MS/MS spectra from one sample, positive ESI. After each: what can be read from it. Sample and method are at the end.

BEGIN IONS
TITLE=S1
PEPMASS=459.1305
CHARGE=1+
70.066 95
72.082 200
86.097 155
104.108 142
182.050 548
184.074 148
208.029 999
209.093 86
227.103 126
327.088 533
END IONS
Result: Likely formula C16H22N6O8S ([M+H]+, ion C16H23N6O8S+). Class: Purine nucleosides. Estimated probability 0.94. It comes off at 11.3 min.
Annotated peaks: 227.103 C10H15N2O4+; 209.093 C10H13N2O3+; 104.108 C5H14NO+; 86.097 C5H12N+; 72.082 C4H10N+; 70.066 C4H8N+
Possible structures for C16H22N6O8S [M+H]+ (probability): CSc1nc(NC(=O)NC(C(=O)O)C(C)O)c2ncn(C3OC(CO)C(O)C3O)c2n1 44%; CSc1nc(N(C(N)=O)C(C(=O)O)C(C)O)c2ncn(C3OC(CO)C(O)C3O)c2n1 4%; other 52%

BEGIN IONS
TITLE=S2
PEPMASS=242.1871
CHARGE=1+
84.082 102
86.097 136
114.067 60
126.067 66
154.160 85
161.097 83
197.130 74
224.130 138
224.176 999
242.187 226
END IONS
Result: Likely formula C12H23N3O2 ([M+H]+, ion C12H24N3O2+). Estimated probability 0.93. It comes off at 11.3 min.
Annotated peaks: 242.187 C12H24N3O2+ precursor; 224.176 C12H22N3O+ (H2O lost); 197.130 C10H17N2O2+ (C2H7N lost); 154.160 C10H20N+ (C2H4N2O2 lost); 126.067 C5H8N3O+; 114.067 C4H8N3O+; 86.097 C5H12N+; 84.082 C5H10N+

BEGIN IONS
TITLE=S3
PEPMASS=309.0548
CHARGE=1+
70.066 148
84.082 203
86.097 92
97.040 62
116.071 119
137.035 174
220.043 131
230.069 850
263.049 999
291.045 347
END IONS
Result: Tentative composition C13H13N2O5S+. Estimated probability 0.77. It comes off at 11.4 min.
Annotated peaks: 291.045 C13H11N2O4S+ (H2O lost); 263.049 C12H11N2O3S+ (CH2O2 lost); 230.069 C12H10N2O3+•; 220.043 C11H10NO2S+ (C2H3NO3 lost); 137.035 C6H5N2O2+; 97.040 C4H5N2O+; 70.066 C4H8N+

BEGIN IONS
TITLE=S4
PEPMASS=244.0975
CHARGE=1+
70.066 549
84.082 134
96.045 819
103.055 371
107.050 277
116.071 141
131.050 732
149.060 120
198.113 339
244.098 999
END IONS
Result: Composition C14H14NO3+; not identified further. Estimated probability 0.99. It comes off at 11.3 min.
Annotated peaks: 244.098 C14H14NO3+ precursor; 149.060 C9H9O2+ (C5H5NO lost); 131.050 C9H7O+; 107.050 C7H7O+; 103.055 C8H7+; 96.045 C5H6NO+; 70.066 C4H8N+
Possible structures for C14H14NO3 [M]+ (probability): 2-(3-hydroxypyridin-1-ium-1-yl)-3-phenylpropanoate, O=C(O)C(Cc1ccccc1)[n+]1cccc(O)c1 11%; other 89%

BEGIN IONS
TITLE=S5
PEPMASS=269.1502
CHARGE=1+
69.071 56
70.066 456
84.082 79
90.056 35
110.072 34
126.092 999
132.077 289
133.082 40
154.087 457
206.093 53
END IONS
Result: Likely formula C13H20N2O4 ([M+H]+, ion C13H21N2O4+). Estimated probability 0.99. It comes off at 11.4 min.
Annotated peaks: 154.087 C8H12NO2+; 126.092 C7H12NO+; 84.082 C5H10N+; 70.066 C4H8N+; 69.071 C5H9+
Possible structures for C13H20N2O4 [M+H]+ (probability): CCC(=O)N1CCCC1C(=O)N1CCCC1C(=O)O (in silico) 18%; other 82%

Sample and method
Source given for the study: C57BL/6
Mass spectrometer: Q-Exactive
Study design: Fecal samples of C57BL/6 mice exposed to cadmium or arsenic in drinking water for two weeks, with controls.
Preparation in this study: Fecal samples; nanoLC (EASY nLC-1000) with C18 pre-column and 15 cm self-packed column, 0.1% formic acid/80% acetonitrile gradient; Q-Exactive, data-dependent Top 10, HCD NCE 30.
Sample metadata: method: nanoLC Q-Exactive positive DDA
Title: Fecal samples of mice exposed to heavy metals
